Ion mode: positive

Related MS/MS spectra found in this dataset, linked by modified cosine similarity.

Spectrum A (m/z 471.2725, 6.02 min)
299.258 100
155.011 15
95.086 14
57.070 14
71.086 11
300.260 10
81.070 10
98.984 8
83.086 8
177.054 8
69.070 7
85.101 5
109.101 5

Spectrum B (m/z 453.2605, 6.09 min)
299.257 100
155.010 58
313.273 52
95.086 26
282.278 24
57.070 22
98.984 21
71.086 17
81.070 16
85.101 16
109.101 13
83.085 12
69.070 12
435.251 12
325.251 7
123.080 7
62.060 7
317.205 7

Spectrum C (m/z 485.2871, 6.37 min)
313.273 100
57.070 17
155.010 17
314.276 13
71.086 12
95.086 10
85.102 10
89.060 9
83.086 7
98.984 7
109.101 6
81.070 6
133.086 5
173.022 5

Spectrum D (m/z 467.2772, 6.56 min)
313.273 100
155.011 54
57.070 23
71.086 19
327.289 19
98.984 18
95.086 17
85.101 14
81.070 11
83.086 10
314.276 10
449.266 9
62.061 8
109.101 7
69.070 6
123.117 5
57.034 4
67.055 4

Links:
C = A +CH2 (14.015)
C = D +H2O (18.010)
A = B +H2O (18.012)

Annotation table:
C: Level 3: C22H45O9P | [M+H]+ | LPG 16:0 or isomer. The spectrum gives chain length, not branching or attachment site.
A: Fragment formulas: 299.258 C18H35O3+, 155.011 C3H8O5P+, 95.086 C7H11+, 81.070 C6H9+, 71.086 C5H11+, 57.070 C4H9+. [M+H]+ of LPG 15:0, C21H43O9P. Confidence 0.93.
D: Best ion formula, uncertain: C22H44O8P+.
B: Main product ions: 299.257 C18H35O3+, 155.010 C3H8O5P+. Best formula C21H41O8P as [M+H]+; not identified further.
